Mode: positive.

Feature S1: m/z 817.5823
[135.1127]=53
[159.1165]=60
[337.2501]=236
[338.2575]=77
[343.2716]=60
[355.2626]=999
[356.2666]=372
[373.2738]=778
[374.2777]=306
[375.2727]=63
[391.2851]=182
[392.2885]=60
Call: Ion formula C48H81O10+; adduct and structure open. Class: Steroids and steroid derivatives. RT = 5.0 min.
Possible structures for C24H40O5 [2M+H]+ (probability): cholic acid, CC(CCC(=O)O)C1CCC2C3C(O)CC4CC(O)CCC4(C)C3CC(O)C12C, p=0.30; not listed, p=0.70
Peak assignments: 159.1165: C12H15+; 355.2626: C24H35O2+; 373.2738: C24H37O3+; 375.2727: C20H39O6+; 391.2851: C24H39O4+

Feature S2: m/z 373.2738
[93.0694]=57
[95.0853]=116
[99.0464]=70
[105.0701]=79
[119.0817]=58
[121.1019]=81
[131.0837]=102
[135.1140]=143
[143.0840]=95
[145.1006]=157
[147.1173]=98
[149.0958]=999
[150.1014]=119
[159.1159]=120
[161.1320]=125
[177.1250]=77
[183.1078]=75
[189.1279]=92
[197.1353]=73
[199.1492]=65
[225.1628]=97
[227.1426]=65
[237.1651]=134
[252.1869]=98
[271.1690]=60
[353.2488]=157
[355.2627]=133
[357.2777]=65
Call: Ion formula C24H37O3+; adduct and structure open. RT = 5.1 min.
Peak assignments: 93.0694: C7H9+; 95.0853: C7H11+; 105.0701: C8H9+; 121.1019: C9H13+; 145.1006: C11H13+; 147.1173: C11H15+; 149.0958: C10H13O+; 159.1159: C12H15+; 161.1320: C12H17+; 189.1279: C13H17O+ (C11H20O2 lost); 225.1628: C17H21+ (C7H16O3 lost); 227.1426: C16H19O+ (C8H18O2 lost); 271.1690: C18H23O2+ (C6H14O lost); 355.2627: C24H35O2+ (H2O lost)

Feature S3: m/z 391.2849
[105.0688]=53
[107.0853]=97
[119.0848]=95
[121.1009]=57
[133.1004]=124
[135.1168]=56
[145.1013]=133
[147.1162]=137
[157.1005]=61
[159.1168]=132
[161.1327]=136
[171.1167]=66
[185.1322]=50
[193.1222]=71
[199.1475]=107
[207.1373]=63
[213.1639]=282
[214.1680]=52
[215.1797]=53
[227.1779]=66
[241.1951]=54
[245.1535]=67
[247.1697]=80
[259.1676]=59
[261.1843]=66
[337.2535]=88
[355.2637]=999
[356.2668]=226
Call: Putatively cholic acid (C24H40O5, [M+H-H2O]+): CC(CCC(=O)O)C1CCC2C3C(O)CC4CC(O)CCC4(C)C3CC(O)C12C The isomer CC(CCC(=O)O)C1CCC2(O)C3C(O)CC4CC(O)CCC4(C)C3CCC12C fits about as well. Compound class: Lipids and lipid-like molecules / Steroids and steroid derivatives. RT = 5.2 min.
Peak assignments: 105.0688: C8H9+; 107.0853: C8H11+; 119.0848: C9H11+; 121.1009: C9H13+; 133.1004: C10H13+; 135.1168: C10H15+; 145.1013: C11H13+; 147.1162: C11H15+; 157.1005: C12H13+; 159.1168: C12H15+; 161.1327: C12H17+; 171.1167: C13H15+; 185.1322: C14H17+; 193.1222: C12H17O2+ (C12H22O2 lost); 199.1475: C15H19+ (C9H20O4 lost); 207.1373: C13H19O2+ (C11H20O2 lost); 213.1639: C16H21+ (C8H18O4 lost); 215.1797: C16H23+ (C8H16O4 lost); 241.1951: C18H25+ (C6H14O4 lost); 245.1535: C16H21O2+ (C8H18O2 lost); 247.1697: C16H23O2+ (C8H16O2 lost); 261.1843: C17H25O2+ (C7H14O2 lost); 355.2637: C24H35O2+ (2 H2O lost)

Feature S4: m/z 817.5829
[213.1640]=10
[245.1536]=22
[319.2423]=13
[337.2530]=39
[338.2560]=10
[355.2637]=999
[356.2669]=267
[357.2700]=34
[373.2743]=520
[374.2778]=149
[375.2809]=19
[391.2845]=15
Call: Ion formula C48H81O10+; adduct and structure open. Class: Steroids and steroid derivatives. RT = 5.2 min.
Possible structures for C24H40O5 [2M+H]+ (probability): cholic acid, CC(CCC(=O)O)C1CCC2C3C(O)CC4CC(O)CCC4(C)C3CC(O)C12C, p=0.30; not listed, p=0.70
Peak assignments: 355.2637: C24H35O2+; 373.2743: C24H37O3+

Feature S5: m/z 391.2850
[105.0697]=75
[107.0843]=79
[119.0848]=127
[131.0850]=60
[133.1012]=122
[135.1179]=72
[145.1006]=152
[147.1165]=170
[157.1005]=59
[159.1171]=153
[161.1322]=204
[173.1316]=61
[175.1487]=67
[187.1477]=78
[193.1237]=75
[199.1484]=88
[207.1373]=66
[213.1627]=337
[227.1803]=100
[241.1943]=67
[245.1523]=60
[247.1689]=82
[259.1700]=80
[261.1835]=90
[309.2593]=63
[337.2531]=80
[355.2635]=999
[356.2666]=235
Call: C24H40O5, seen as [M+H-H2O]+. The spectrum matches cholic acid, CC(CCC(=O)O)C1CCC2C3C(O)CC4CC(O)CCC4(C)C3CC(O)C12C (MSI level 2). Compound class: Steroids and steroid derivatives. RT = 5.2 min.
Peak assignments: 105.0697: C8H9+; 119.0848: C9H11+; 131.0850: C10H11+; 133.1012: C10H13+; 145.1006: C11H13+; 147.1165: C11H15+; 157.1005: C12H13+; 159.1171: C12H15+; 161.1322: C12H17+; 173.1316: C13H17+; 175.1487: C13H19+; 187.1477: C14H19+; 199.1484: C15H19+ (C9H20O4 lost); 207.1373: C13H19O2+ (C11H20O2 lost); 213.1627: C16H21+ (C8H18O4 lost); 241.1943: C18H25+ (C6H14O4 lost); 245.1523: C16H21O2+ (C8H18O2 lost); 247.1689: C16H23O2+ (C8H16O2 lost); 261.1835: C17H25O2+ (C7H14O2 lost); 337.2531: C24H33O+ (3 H2O lost); 355.2635: C24H35O2+ (2 H2O lost)

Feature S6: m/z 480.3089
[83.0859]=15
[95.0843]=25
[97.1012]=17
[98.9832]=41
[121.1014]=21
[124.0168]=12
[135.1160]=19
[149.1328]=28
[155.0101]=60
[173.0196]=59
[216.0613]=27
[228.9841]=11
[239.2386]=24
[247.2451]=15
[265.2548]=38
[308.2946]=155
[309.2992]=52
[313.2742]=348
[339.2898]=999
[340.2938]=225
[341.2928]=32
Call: lysophosphatidylethanolamine; LPE 18:1; C23H46NO7P; [M+H]+. Double-bond position and branching are not determined. RT = 6.6 min.
Peak assignments: 98.9832: H4O4P+; 155.0101: C3H8O5P+; 308.2946: C20H38NO+ (C3H9O6P lost); 313.2742: C19H37O3+ (C4H10NO4P lost); 339.2898: C21H39O3+ (C2H8NO4P lost)

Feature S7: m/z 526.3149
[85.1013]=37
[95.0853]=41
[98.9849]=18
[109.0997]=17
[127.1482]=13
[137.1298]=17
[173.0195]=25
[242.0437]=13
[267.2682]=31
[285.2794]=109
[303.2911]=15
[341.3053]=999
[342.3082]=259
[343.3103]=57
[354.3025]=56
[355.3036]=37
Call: Ion formula C24H49NO9P+; adduct and structure open. Class: Glycerophospholipids. RT = 6.8 min.
Peak assignments: 95.0853: C7H11+; 285.2794: C18H37O2+; 341.3053: C21H41O3+ (C3H8NO6P lost)

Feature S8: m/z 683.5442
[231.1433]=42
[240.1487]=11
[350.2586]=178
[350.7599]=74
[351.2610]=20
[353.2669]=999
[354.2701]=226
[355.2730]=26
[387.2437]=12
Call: Ion formula C38H76NaO8+; adduct and structure open. RT = 8.0 min

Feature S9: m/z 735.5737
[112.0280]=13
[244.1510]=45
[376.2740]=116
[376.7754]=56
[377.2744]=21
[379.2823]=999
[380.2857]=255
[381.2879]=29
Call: Ion formula C42H80NaO8+; adduct and structure open. Class: Glycerolipids. RT = 8.0 min

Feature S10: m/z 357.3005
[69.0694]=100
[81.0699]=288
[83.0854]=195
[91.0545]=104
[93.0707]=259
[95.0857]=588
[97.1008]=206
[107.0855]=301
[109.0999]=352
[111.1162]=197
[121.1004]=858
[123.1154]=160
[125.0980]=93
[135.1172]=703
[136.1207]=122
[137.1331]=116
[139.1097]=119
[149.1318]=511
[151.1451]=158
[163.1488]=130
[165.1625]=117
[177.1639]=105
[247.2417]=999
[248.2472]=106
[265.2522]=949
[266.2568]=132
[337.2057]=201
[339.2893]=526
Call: C21H40O4, seen as [M+H]+: MG 18:1. Compound class: monoacylglycerol. RT = 8.1 min.
Peak assignments: 81.0699: C6H9+; 83.0854: C6H11+; 93.0707: C7H9+; 95.0857: C7H11+; 97.1008: C7H13+; 107.0855: C8H11+; 111.1162: C8H15+; 121.1004: C9H13+; 135.1172: C10H15+; 137.1331: C10H17+; 149.1318: C11H17+; 163.1488: C12H19+ (C9H22O4 lost); 177.1639: C13H21+ (C8H20O4 lost); 247.2417: C18H31+ (C3H10O4 lost); 265.2522: C18H33O+ (C3H8O3 lost); 339.2893: C21H39O3+ (H2O lost)

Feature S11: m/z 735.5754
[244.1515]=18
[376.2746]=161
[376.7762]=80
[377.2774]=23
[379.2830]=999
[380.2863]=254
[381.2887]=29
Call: Ion formula C42H80NaO8+; adduct and structure open. Class: Glycerolipids. RT = 8.1 min.
Peak assignments: 376.2746: C27H36O+•; 379.2830: C23H39O4+

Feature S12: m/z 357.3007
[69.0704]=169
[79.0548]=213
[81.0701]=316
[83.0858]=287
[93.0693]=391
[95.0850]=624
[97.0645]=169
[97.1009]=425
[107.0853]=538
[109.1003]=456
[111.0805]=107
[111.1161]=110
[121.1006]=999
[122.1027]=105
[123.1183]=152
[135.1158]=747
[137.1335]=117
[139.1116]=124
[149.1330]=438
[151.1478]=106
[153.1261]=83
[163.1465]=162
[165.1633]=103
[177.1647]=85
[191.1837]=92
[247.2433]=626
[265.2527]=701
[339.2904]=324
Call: [M+H]+ of MG 18:1, C21H40O4; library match, given at the level the spectrum supports. Compound class: monoacylglycerol. RT = 8.1 min.
Peak assignments: 81.0701: C6H9+; 83.0858: C6H11+; 93.0693: C7H9+; 95.0850: C7H11+; 97.0645: C6H9O+; 97.1009: C7H13+; 107.0853: C8H11+; 109.1003: C8H13+; 111.0805: C7H11O+; 111.1161: C8H15+; 121.1006: C9H13+; 135.1158: C10H15+; 139.1116: C9H15O+; 149.1330: C11H17+; 151.1478: C11H19+; 153.1261: C10H17O+; 165.1633: C12H21+ (C9H20O4 lost); 265.2527: C18H33O+ (C3H8O3 lost)

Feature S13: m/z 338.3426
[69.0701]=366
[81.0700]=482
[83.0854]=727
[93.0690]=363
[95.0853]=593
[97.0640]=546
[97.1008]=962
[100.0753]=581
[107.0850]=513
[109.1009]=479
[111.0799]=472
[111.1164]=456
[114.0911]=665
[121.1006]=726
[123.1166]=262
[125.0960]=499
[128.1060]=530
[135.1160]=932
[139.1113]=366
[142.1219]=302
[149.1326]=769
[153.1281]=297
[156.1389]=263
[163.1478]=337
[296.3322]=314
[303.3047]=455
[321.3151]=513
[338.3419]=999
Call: Ion formula C22H44NO+; adduct and structure open. Class: Fatty Acyls. RT = 9.2 min.
Peak assignments: 69.0701: C5H9+; 81.0700: C6H9+; 83.0854: C6H11+; 93.0690: C7H9+; 95.0853: C7H11+; 97.0640: C6H9O+; 97.1008: C7H13+; 100.0753: C5H10NO+; 107.0850: C8H11+; 109.1009: C8H13+; 111.0799: C7H11O+; 111.1164: C8H15+; 114.0911: C6H12NO+; 121.1006: C9H13+; 123.1166: C9H15+; 125.0960: C8H13O+; 128.1060: C7H14NO+; 135.1160: C10H15+; 139.1113: C9H15O+ (C13H29N lost); 142.1219: C8H16NO+ (C14H28 lost); 149.1326: C11H17+ (C11H27NO lost); 153.1281: C10H17O+ (C12H27N lost); 156.1389: C9H18NO+ (C13H26 lost); 163.1478: C12H19+ (C10H25NO lost); 303.3047: C22H39+ (H2O + NH3 lost); 321.3151: C22H41O+ (NH3 lost); 338.3419: precursor

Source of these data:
Organism or sample type: Mus musculus
Mass spectrometer: impact
Method: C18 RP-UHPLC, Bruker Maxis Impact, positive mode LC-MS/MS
